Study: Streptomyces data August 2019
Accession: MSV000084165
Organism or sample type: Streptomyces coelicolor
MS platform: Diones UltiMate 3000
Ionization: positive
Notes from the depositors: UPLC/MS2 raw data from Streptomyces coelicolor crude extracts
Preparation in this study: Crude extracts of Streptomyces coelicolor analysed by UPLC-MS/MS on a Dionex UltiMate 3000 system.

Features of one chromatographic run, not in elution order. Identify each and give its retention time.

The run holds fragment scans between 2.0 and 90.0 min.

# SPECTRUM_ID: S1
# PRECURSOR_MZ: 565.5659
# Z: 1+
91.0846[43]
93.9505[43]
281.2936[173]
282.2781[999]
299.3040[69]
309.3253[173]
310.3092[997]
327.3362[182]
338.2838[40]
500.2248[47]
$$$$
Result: Ion C36H73N2O2+, likely [M+H]+ of C36H72N2O2; structure open. Estimated probability 0.98. RT 5272 s.
Structure candidates for C36H72N2O2 [M+H]+, most likely first: N-[2-(hexadecanoylamino)ethyl]octadecanamide, CCCCCCCCCCCCCCCCCC(=O)NCCNC(=O)CCCCCCCCCCCCCCC (0.56); none of these (0.44)
Assigned peaks: 281.2936 C18H37N2+; 282.2781 C18H36NO+; 299.3040 C18H39N2O+; 309.3253 C20H41N2+; 310.3092 C20H40NO+; 327.3362 C20H43N2O+

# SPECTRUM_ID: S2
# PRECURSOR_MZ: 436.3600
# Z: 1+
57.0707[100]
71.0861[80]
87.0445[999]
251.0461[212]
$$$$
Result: Ion C23H50NO6+, likely [M+NH4]+ of C23H46O6; structure open. Estimated probability 0.96. RT 4788 s.
Structure candidates for C23H46O6 [M+NH4]+, most likely first: 2-[2-[2-(2-tridecoxyethoxy)ethoxy]ethoxy]ethyl acetate, CCCCCCCCCCCCCOCCOCCOCCOCCOC(C)=O (0.46); none of these (0.54)
Assigned peaks: 57.0707 C4H9+; 71.0861 C5H11+; 87.0445 C4H7O2+

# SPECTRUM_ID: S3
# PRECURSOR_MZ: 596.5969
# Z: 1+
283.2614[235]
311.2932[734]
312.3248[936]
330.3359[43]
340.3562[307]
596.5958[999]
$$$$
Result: Ion formula C38H78NO3+; adduct and structure open. Estimated probability 1.00. RT 4827 s.
Assigned peaks: 283.2614 C18H35O2+; 311.2932 C20H39O2+; 312.3248 C20H42NO+; 330.3359 C20H44NO2+; 340.3562 C22H46NO+; 596.5958 precursor

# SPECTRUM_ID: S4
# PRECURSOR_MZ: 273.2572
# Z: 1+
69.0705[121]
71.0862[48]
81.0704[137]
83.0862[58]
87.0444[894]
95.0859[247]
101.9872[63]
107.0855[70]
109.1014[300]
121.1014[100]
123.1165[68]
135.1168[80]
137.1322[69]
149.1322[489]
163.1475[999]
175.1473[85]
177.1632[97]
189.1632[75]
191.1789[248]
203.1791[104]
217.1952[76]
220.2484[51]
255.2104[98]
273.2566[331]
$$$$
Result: Ion formula C20H33+; adduct and structure open. Estimated probability 0.99. RT 4806 s.
Assigned peaks: 69.0705 C5H9+; 71.0862 C5H11+; 81.0704 C6H9+ (C14H24 lost); 83.0862 C6H11+ (C14H22 lost); 95.0859 C7H11+ (C13H22 lost); 107.0855 C8H11+ (C12H22 lost); 109.1014 C8H13+ (C12H20 lost); 121.1014 C9H13+ (C11H20 lost); 123.1165 C9H15+ (C11H18 lost); 135.1168 C10H15+ (C10H18 lost); 137.1322 C10H17+ (C10H16 lost); 149.1322 C11H17+ (C9H16 lost); 163.1475 C12H19+ (C8H14 lost); 175.1473 C13H19+ (C7H14 lost); 177.1632 C13H21+ (C7H12 lost); 189.1632 C14H21+ (C6H12 lost); 191.1789 C14H23+ (C6H10 lost); 203.1791 C15H23+ (C5H10 lost); 217.1952 C16H25+ (C4H8 lost); 273.2566 precursor

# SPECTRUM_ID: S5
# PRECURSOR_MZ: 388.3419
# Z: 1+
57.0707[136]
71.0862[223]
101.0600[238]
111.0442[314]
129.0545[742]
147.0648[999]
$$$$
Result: Ion formula C22H46NO4+; adduct and structure open. Estimated probability 1.00. RT 4921 s.
Assigned peaks: 57.0707 C4H9+; 71.0862 C5H11+; 101.0600 C5H9O2+; 111.0442 C6H7O2+; 129.0545 C6H9O3+; 147.0648 C6H11O4+

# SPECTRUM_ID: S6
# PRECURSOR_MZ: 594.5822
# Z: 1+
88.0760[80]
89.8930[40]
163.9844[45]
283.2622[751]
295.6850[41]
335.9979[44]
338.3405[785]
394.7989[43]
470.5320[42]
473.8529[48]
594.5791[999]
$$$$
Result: Ion formula C38H76NO3+; adduct and structure open. Estimated probability 0.98. RT 4782 s.
Assigned peaks: 88.0760 C4H10NO+; 283.2622 C18H35O2+; 338.3405 C22H44NO+; 594.5791 precursor

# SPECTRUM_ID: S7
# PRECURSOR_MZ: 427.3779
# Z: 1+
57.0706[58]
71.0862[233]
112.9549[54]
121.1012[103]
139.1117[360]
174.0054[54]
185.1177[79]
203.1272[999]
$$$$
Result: Ion C26H51O4+, likely [M+H]+ of C26H50O4; structure open. Estimated probability 0.99. RT 5073 s.
Structure candidates for C26H50O4 [M+H]+, most likely first: bis (2ethylhexyl) sebacate, CCCCC(CC)COC(=O)CCCCCCCCC(=O)OCC(CC)CCCC (0.30); Dioctyl sebacate, CCCCCCCCOC(=O)CCCCCCCCC(=O)OCCCCCCCC (0.15); bis(6-methylheptyl) decanedioate, CC(C)CCCCCOC(=O)CCCCCCCCC(=O)OCCCCCC(C)C (0.05); bis(2,2,4-trimethylpentyl) decanedioate, CC(C)CC(C)(C)COC(=O)CCCCCCCCC(=O)OCC(C)(C)CC(C)C (0.03); none of these (0.47)
Assigned peaks: 57.0706 C4H9+; 71.0862 C5H11+; 121.1012 C9H13+; 139.1117 C9H15O+; 185.1177 C10H17O3+; 203.1272 C10H19O4+

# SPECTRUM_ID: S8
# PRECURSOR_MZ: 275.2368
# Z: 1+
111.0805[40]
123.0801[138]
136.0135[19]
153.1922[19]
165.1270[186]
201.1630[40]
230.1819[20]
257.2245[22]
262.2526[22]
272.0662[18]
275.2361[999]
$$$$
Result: Ion formula C19H31O+; adduct and structure open. Estimated probability 0.98. RT 4788 s.
Assigned peaks: 111.0805 C7H11O+ (C12H20 lost); 123.0801 C8H11O+ (C11H20 lost); 165.1270 C11H17O+ (C8H14 lost); 201.1630 C15H21+ (C4H10O lost); 257.2245 C19H29+ (H2O lost); 275.2361 precursor

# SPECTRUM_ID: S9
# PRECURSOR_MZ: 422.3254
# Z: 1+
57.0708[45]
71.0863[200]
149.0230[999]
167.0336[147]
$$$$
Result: Ion C25H44NO4+, likely [M+NH4]+ of C25H40O4; structure open. Estimated probability 0.94. RT 4918 s.
Assigned peaks: 57.0708 C4H9+; 71.0863 C5H11+; 149.0230 C8H5O3+; 167.0336 C8H7O4+

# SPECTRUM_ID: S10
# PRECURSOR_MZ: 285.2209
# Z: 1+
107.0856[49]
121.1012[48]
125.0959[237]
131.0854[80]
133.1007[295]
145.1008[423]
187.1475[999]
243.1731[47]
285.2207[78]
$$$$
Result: Ion formula C20H29O+; adduct and structure open. Estimated probability 1.00. RT 4780 s.
Assigned peaks: 107.0856 C8H11+ (C12H18O lost); 121.1012 C9H13+ (C11H16O lost); 125.0959 C8H13O+ (C12H16 lost); 131.0854 C10H11+ (C10H18O lost); 133.1007 C10H13+ (C10H16O lost); 145.1008 C11H13+ (C9H16O lost); 187.1475 C14H19+ (C6H10O lost); 243.1731 C17H23O+ (C3H6 lost); 285.2207 precursor

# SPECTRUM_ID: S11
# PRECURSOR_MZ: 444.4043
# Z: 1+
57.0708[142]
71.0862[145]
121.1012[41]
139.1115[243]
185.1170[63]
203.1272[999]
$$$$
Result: Ion C26H54NO4+, likely [M+NH4]+ of C26H50O4; structure open. Likely class: Fatty Acyls. Estimated probability 0.94. RT 5073 s.
Structure candidates for C26H50O4 [M+NH4]+, most likely first: bis (2ethylhexyl) sebacate, CCCCC(CC)COC(=O)CCCCCCCCC(=O)OCC(CC)CCCC (0.22); Dioctyl sebacate, CCCCCCCCOC(=O)CCCCCCCCC(=O)OCCCCCCCC (0.08); none of these (0.70)
Assigned peaks: 57.0708 C4H9+; 71.0862 C5H11+; 121.1012 C9H13+; 139.1115 C9H15O+; 185.1170 C10H17O3+; 203.1272 C10H19O4+

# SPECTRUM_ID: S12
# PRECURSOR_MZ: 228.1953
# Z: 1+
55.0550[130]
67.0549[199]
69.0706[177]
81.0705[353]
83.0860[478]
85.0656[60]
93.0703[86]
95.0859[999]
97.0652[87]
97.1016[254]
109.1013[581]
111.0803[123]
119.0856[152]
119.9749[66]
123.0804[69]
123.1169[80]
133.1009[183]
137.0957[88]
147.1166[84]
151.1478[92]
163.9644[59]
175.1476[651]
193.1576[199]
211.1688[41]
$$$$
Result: Ion formula C13H26NO2+; adduct and structure open. Estimated probability 1.00. RT 4918 s.
Assigned peaks: 55.0550 C4H7+ (C9H19NO2 lost); 67.0549 C5H7+ (C8H19NO2 lost); 69.0706 C5H9+ (C8H17NO2 lost); 81.0705 C6H9+ (C7H17NO2 lost); 83.0860 C6H11+ (C7H15NO2 lost); 85.0656 C5H9O+ (C8H17NO lost); 93.0703 C7H9+ (C6H17NO2 lost); 95.0859 C7H11+ (C6H15NO2 lost); 97.0652 C6H9O+ (C7H17NO lost); 97.1016 C7H13+ (C6H13NO2 lost); 109.1013 C8H13+ (C5H13NO2 lost); 111.0803 C7H11O+ (C6H15NO lost); 119.0856 C9H11+ (C4H15NO2 lost); 123.0804 C8H11O+ (C5H15NO lost); 123.1169 C9H15+ (C4H11NO2 lost); 133.1009 C10H13+ (C3H13NO2 lost); 147.1166 C11H15+ (C2H11NO2 lost); 151.1478 C11H19+ (C2H7NO2 lost); 175.1476 C13H19+ (2 H2O + NH3 lost); 193.1576 C13H21O+ (H2O + NH3 lost); 211.1688 C13H23O2+ (NH3 lost)

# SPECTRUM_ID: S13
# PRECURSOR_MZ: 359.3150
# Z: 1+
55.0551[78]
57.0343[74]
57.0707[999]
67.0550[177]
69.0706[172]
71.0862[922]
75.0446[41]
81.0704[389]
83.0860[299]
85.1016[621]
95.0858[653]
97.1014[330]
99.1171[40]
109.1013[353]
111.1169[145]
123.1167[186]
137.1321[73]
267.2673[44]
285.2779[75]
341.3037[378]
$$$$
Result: MG 18:0, C21H42O4, [M+H]+ (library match). Branching and the place of the chain on the backbone are not determined. RT 4852 s.
Assigned peaks: 55.0551 C4H7+; 57.0343 C3H5O+; 57.0707 C4H9+; 67.0550 C5H7+; 69.0706 C5H9+; 71.0862 C5H11+; 75.0446 C3H7O2+; 81.0704 C6H9+; 83.0860 C6H11+; 85.1016 C6H13+; 95.0858 C7H11+; 97.1014 C7H13+; 99.1171 C7H15+; 109.1013 C8H13+; 111.1169 C8H15+; 123.1167 C9H15+; 137.1321 C10H17+; 285.2779 C18H37O2+ (C3H6O2 lost); 341.3037 C21H41O3+ (H2O lost)

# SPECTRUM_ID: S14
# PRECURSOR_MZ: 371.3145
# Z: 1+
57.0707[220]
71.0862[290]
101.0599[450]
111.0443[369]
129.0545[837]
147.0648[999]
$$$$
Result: C22H42O4, seen as [M+H]+. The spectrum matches Di(2-ethylhexyl) adipate, CCCCC(CC)COC(=O)CCCCC(=O)OCC(CC)CCCC (MSI level 2). RT 4918 s.
Assigned peaks: 57.0707 C4H9+; 71.0862 C5H11+; 101.0599 C5H9O2+; 111.0443 C6H7O2+; 129.0545 C6H9O3+; 147.0648 C6H11O4+
